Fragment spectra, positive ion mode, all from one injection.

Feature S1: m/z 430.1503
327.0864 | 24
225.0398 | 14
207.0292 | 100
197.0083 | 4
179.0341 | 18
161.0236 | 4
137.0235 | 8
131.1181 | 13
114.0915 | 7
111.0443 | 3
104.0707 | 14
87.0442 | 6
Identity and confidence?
C22H24NO8+; most likely C22H23NO8 as [M+H]+. No structure assigned. Confidence 0.90. Retention 8.5 min.
Annotated peaks: 327.0864 C18H15O6+ loss of C4H9NO2; 225.0398 C10H9O6+; 207.0292 C10H7O5+; 179.0341 C9H7O4+; 137.0235 C7H5O3+; 114.0915 C6H12NO+; 104.0707 C4H10NO2+; 87.0442 C4H7O2+

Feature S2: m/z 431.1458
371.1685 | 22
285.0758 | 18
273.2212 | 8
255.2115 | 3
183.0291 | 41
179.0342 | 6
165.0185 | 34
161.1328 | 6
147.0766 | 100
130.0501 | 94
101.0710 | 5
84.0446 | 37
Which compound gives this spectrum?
C21H23N2O8+; most likely C21H22N2O8 as [M+H]+. No structure assigned. Confidence 0.94. Retention 8.6 min.
Annotated peaks: 285.0758 C16H13O5+ loss of C5H10N2O3; 183.0291 C8H7O5+; 179.0342 C9H7O4+; 165.0185 C8H5O4+; 161.1328 C12H17+; 147.0766 C5H11N2O3+; 130.0501 C5H8NO3+; 101.0710 C4H9N2O+; 84.0446 C4H6NO+

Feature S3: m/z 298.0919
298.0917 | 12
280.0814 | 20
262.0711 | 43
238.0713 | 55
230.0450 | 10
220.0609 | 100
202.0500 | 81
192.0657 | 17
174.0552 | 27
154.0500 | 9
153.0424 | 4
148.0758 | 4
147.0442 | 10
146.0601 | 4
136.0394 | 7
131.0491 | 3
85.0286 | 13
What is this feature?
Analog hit: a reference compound | O=C(O)CCC(Nc1c(O)cccc1C(=O)O)C(=O)O | [M+H]+ | delta +14.0157 | +CH2. Likely C13H15NO7, observed as [M+H]+. Probably one more CH2 (methylated form or homolog); the site is not known. Treat the relationship as a lead only. Retention 8.6 min.
Annotated peaks: 298.0917 C13H16NO7+ precursor; 280.0814 C13H14NO6+ loss of H2O; 262.0711 C13H12NO5+ loss of 2 H2O; 238.0713 C11H12NO5+ loss of C2H4O2; 230.0450 C12H8NO4+ loss of CH8O3; 220.0609 C11H10NO4+ loss of C2H6O3; 202.0500 C11H8NO3+ loss of C2H8O4; 192.0657 C10H10NO3+ loss of C3H6O4; 174.0552 C10H8NO2+ loss of C3H8O5; 154.0500 C7H8NO3+ loss of C6H8O4; 136.0394 C7H6NO2+ loss of C6H10O5; 85.0286 C4H5O2+

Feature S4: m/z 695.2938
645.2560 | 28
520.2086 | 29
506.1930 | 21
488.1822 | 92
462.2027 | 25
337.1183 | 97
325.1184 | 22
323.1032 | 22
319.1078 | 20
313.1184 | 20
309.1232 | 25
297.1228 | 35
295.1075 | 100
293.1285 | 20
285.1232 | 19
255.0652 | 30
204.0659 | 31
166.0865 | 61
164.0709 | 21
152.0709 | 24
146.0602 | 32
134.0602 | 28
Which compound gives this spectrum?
C35H43N4O11+; most likely C35H42N4O11 as [M+H]+. No structure assigned. Confidence 0.92. Retention 8.7 min.
Annotated peaks: 645.2560 C34H37N4O9+ loss of CH6O2; 520.2086 C28H30N3O7+ loss of C7H13NO4; 506.1930 C27H28N3O7+ loss of C8H15NO4; 488.1822 C27H26N3O6+; 462.2027 C26H28N3O5+; 337.1183 C19H17N2O4+; 325.1184 C18H17N2O4+; 323.1032 C18H15N2O4+; 319.1078 C19H15N2O3+; 313.1184 C17H17N2O4+; 309.1232 C18H17N2O3+; 297.1228 C17H17N2O3+; 295.1075 C17H15N2O3+; 293.1285 C18H17N2O2+; 285.1232 C16H17N2O3+; 255.0652 C15H11O4+; 204.0659 C11H10NO3+; 166.0865 C9H12NO2+; 164.0709 C9H10NO2+; 152.0709 C8H10NO2+; 146.0602 C9H8NO+; 134.0602 C8H8NO+

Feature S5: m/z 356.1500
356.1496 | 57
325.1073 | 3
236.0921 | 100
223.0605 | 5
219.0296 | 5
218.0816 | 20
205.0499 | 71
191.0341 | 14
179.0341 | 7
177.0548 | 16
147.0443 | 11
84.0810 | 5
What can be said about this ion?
Composition C20H22NO5+; not identified further. Confidence 0.99. Retention 8.6 min.
Annotated peaks: 356.1496 C20H22NO5+ precursor; 236.0921 C12H14NO4+ loss of C8H8O; 223.0605 C11H11O5+ loss of C9H11N; 219.0296 C11H7O5+ loss of C9H15N; 218.0816 C12H12NO3+ loss of C8H10O2; 205.0499 C11H9O4+ loss of C9H13NO; 191.0341 C10H7O4+ loss of C10H15NO; 179.0341 C9H7O4+ loss of C11H15NO; 177.0548 C10H9O3+ loss of C10H13NO2; 147.0443 C9H7O2+; 84.0810 C5H10N+

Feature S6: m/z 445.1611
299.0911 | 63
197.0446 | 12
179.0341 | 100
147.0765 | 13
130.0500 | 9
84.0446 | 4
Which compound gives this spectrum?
C22H25N2O8+; most likely C22H24N2O8 as [M+H]+. No structure assigned. Confidence 0.97. Retention 8.7 min.
Annotated peaks: 299.0911 C17H15O5+ loss of C5H10N2O3; 197.0446 C9H9O5+; 179.0341 C9H7O4+; 147.0765 C5H11N2O3+; 130.0500 C5H8NO3+; 84.0446 C4H6NO+

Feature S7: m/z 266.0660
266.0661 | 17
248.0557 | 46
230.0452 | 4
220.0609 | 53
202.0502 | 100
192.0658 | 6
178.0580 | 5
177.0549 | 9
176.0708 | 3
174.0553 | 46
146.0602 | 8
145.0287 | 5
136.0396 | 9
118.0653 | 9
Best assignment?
Composition C12H12NO6+; not identified further. Confidence 1.00. Retention 8.7 min.
Annotated peaks: 266.0661 C12H12NO6+ precursor; 248.0557 C12H10NO5+ loss of H2O; 220.0609 C11H10NO4+ loss of CH2O2; 202.0502 C11H8NO3+ loss of CH2O2 + H2O; 192.0658 C10H10NO3+ loss of C2H2O3; 177.0549 C10H9O3+ loss of C2H3NO3; 174.0553 C10H8NO2+ loss of C2H4O4; 146.0602 C9H8NO+ loss of C3H4O5; 145.0287 C9H5O2+ loss of C3H7NO4; 136.0396 C7H6NO2+ loss of C5H6O4; 118.0653 C8H8N+ loss of C4H4O6

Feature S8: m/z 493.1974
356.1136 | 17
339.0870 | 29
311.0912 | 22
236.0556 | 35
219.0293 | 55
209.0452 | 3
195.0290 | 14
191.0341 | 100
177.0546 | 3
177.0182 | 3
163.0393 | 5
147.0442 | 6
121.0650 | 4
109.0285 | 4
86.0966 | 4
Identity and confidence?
Composition C27H29N2O7+; not identified further. Confidence 0.92. Retention 8.5 min.
Annotated peaks: 356.1136 C19H18NO6+ loss of C8H11NO; 339.0870 C19H15O6+ loss of C8H14N2O; 311.0912 C18H15O5+ loss of C9H14N2O2; 236.0556 C11H10NO5+; 219.0293 C11H7O5+; 195.0290 C9H7O5+; 191.0341 C10H7O4+; 163.0393 C9H7O3+; 147.0442 C9H7O2+; 86.0966 C5H12N+

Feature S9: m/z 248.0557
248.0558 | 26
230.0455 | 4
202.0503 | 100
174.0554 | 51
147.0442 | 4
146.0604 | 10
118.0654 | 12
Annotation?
Composition C12H10NO5+; not identified further. Confidence 1.00. May be an in-source fragment of S7. Retention 8.8 min.
Annotated peaks: 248.0558 C12H10NO5+ precursor; 230.0455 C12H8NO4+ loss of H2O; 202.0503 C11H8NO3+ loss of CH2O2; 174.0554 C10H8NO2+ loss of C2H2O3; 147.0442 C9H7O2+ loss of C3H3NO3; 146.0604 C9H8NO+ loss of C3H2O4; 118.0654 C8H8N+ loss of C4H2O5

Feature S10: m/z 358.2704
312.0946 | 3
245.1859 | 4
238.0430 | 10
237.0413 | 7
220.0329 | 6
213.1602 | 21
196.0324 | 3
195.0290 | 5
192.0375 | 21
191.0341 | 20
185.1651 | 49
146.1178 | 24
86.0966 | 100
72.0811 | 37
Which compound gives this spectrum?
C18H36N3O4+; most likely C18H35N3O4 as [M+H]+. No structure assigned. Confidence 0.96. Retention 8.5 min.
Annotated peaks: 213.1602 C11H21N2O2+ loss of C7H15NO2; 185.1651 C10H21N2O+ loss of C8H15NO3; 146.1178 C7H16NO2+; 86.0966 C5H12N+; 72.0811 C4H10N+

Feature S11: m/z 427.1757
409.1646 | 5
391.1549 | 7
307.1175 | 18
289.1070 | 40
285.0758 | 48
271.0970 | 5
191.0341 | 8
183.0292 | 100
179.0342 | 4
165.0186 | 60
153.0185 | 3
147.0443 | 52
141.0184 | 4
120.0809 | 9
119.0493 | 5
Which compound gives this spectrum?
Composition C24H27O7+; not identified further. Confidence 0.99. Retention 8.8 min.
Annotated peaks: 409.1646 C24H25O6+ loss of H2O; 391.1549 C24H23O5+ loss of 2 H2O; 307.1175 C16H19O6+ loss of C8H8O; 289.1070 C16H17O5+ loss of C8H10O2; 285.0758 C16H13O5+ loss of C8H14O2; 271.0970 C16H15O4+ loss of C8H12O3; 191.0341 C10H7O4+; 183.0292 C8H7O5+; 165.0186 C8H5O4+; 147.0443 C9H7O2+; 141.0184 C6H5O4+; 119.0493 C8H7O+

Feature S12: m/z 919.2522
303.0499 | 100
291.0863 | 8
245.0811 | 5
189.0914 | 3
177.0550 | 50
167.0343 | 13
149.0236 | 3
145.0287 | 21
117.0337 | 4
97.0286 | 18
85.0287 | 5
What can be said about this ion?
Composition C42H47O23+; not identified further. Confidence 1.00. Retention 8.8 min.
Annotated peaks: 303.0499 C15H11O7+; 291.0863 C15H15O6+; 245.0811 C14H13O4+; 177.0550 C10H9O3+; 167.0343 C8H7O4+; 145.0287 C9H5O2+; 97.0286 C5H5O2+; 85.0287 C4H5O2+

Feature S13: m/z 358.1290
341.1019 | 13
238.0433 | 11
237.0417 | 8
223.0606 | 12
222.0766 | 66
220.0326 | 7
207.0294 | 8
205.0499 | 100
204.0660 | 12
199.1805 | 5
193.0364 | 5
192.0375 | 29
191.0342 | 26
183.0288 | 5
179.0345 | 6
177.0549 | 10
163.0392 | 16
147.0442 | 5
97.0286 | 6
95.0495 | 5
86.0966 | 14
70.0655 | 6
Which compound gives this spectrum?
Best ion formula, uncertain: C19H20NO6+. Confidence 0.80. Retention 8.4 min.
Annotated peaks: 341.1019 C19H17O6+ loss of NH3; 223.0606 C11H11O5+ loss of C8H9NO; 222.0766 C11H12NO4+ loss of C8H8O2; 207.0294 C10H7O5+ loss of C9H13NO; 205.0499 C11H9O4+ loss of C8H11NO2; 204.0660 C11H10NO3+ loss of C8H10O3; 191.0342 C10H7O4+ loss of C9H13NO2; 183.0288 C8H7O5+ loss of C11H13NO; 179.0345 C9H7O4+ loss of C10H13NO2; 177.0549 C10H9O3+ loss of C9H11NO3; 163.0392 C9H7O3+ loss of C10H13NO3; 147.0442 C9H7O2+; 97.0286 C5H5O2+; 95.0495 C6H7O+; 86.0966 C5H12N+; 70.0655 C4H8N+

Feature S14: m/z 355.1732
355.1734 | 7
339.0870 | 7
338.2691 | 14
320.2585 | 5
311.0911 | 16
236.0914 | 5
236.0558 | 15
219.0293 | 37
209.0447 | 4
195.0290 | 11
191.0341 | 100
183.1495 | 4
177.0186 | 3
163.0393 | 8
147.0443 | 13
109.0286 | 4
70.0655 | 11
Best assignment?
Unassigned. Retention 8.4 min.

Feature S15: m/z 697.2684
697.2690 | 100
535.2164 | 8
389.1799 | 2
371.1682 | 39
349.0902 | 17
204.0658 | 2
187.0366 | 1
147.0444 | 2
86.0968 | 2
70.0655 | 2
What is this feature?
C31H46NaO16+; most likely C31H46O16 as [M+Na]+. No structure assigned. Confidence 0.98. Retention 8.7 min.
Annotated peaks: 697.2690 C31H46NaO16+ precursor; 535.2164 C25H36NaO11+ loss of C6H10O5; 371.1682 C16H28NaO8+; 349.0902 C15H18NaO8+; 147.0444 C9H7O2+

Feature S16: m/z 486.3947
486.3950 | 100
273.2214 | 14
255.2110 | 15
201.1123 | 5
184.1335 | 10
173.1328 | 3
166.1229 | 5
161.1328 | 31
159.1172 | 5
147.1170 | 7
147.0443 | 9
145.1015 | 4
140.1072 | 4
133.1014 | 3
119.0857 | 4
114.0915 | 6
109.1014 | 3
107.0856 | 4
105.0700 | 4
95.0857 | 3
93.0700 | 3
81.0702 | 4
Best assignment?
Best ion formula, uncertain: C31H52NO3+. Confidence 0.84. Retention 8.5 min.
Annotated peaks: 486.3950 C31H52NO3+ precursor; 273.2214 C19H29O+; 255.2110 C19H27+; 184.1335 C10H18NO2+; 173.1328 C13H17+; 166.1229 C10H16NO+; 161.1328 C12H17+; 159.1172 C12H15+; 147.1170 C11H15+; 147.0443 C9H7O2+; 145.1015 C11H13+; 140.1072 C8H14NO+; 133.1014 C10H13+; 119.0857 C9H11+; 114.0915 C6H12NO+; 109.1014 C8H13+; 107.0856 C8H11+; 105.0700 C8H9+; 95.0857 C7H11+; 93.0700 C7H9+; 81.0702 C6H9+

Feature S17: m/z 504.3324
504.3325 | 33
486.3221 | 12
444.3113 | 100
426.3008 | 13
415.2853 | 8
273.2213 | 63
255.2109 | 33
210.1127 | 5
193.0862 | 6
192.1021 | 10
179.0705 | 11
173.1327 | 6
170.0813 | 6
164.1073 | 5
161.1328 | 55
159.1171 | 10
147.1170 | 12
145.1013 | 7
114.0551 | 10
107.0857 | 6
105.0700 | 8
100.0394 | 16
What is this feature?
Composition C29H46NO6+; not identified further. Class: Steroids and steroid derivatives. Confidence 1.00. Retention 8.4 min.
Annotated peaks: 504.3325 C29H46NO6+ precursor; 486.3221 C29H44NO5+ loss of H2O; 444.3113 C27H42NO4+ loss of C2H4O2; 426.3008 C27H40NO3+ loss of C2H6O3; 415.2853 C26H39O4+ loss of C3H7NO2; 273.2213 C19H29O+; 255.2109 C19H27+; 210.1127 C11H16NO3+; 193.0862 C11H13O3+; 192.1021 C11H14NO2+; 179.0705 C10H11O3+; 173.1327 C13H17+; 170.0813 C8H12NO3+; 164.1073 C10H14NO+; 161.1328 C12H17+; 159.1171 C12H15+; 147.1170 C11H15+; 145.1013 C11H13+; 114.0551 C5H8NO2+; 107.0857 C8H11+; 105.0700 C8H9+; 100.0394 C4H6NO2+

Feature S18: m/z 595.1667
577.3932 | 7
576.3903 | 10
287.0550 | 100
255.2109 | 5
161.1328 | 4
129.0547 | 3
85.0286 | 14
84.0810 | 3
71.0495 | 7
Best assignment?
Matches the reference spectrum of kaempferol-3-O-rutinoside. Formula C27H30O15, ion [M+H]+, structure CC1OC(OCC2OC(Oc3c(-c4ccc(O)cc4)oc4cc(O)cc(O)c4c3=O)C(O)C(O)C2O)C(O)C(O)C1O. Alternative with the same formula: Kaempferol-7-O-neohesperidoside (CC1OC(OC2C(Oc3c(-c4ccc(O)cc4)oc4cc(O)cc(O)c4c3=O)OC(CO)C(O)C2O)C(O)C(O)C1O). Retention 8.5 min.
Annotated peaks: 287.0550 C15H11O6+; 129.0547 C6H9O3+; 85.0286 C4H5O2+; 71.0495 C4H7O+

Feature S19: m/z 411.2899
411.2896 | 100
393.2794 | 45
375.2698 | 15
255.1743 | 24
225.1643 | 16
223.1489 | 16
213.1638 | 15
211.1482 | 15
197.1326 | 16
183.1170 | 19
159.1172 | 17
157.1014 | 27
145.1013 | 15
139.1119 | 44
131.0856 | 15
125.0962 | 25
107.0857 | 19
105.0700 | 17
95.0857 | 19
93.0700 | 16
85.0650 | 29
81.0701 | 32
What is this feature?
Composition C27H39O3+; not identified further. Confidence 1.00. Retention 8.7 min.
Annotated peaks: 411.2896 C27H39O3+ precursor; 393.2794 C27H37O2+ loss of H2O; 375.2698 C27H35O+ loss of 2 H2O; 255.1743 C18H23O+ loss of C9H16O2; 225.1643 C17H21+ loss of C10H18O3; 223.1489 C17H19+ loss of C10H20O3; 213.1638 C16H21+ loss of C11H18O3; 211.1482 C16H19+; 197.1326 C15H17+; 183.1170 C14H15+; 159.1172 C12H15+; 157.1014 C12H13+; 145.1013 C11H13+; 139.1119 C9H15O+; 131.0856 C10H11+; 125.0962 C8H13O+; 107.0857 C8H11+; 105.0700 C8H9+; 95.0857 C7H11+; 93.0700 C7H9+; 85.0650 C5H9O+; 81.0701 C6H9+

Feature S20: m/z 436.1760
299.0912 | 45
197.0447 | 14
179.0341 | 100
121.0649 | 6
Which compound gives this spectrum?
Composition C25H26NO6+; not identified further. Confidence 0.91. Retention 8.7 min.
Annotated peaks: 299.0912 C17H15O5+ loss of C8H11NO; 197.0447 C9H9O5+; 179.0341 C9H7O4+; 121.0649 C8H9O+

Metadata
Source: Solanum lycopersicum
Instrument: Q Exactive
Sample: extract: methanol-water (1:1); method: Scherzo column, positive ESI, Q Exactive; material: Core
Study: Tomato Endophyte Positive Mode
Tags: Tomato, Endophyte
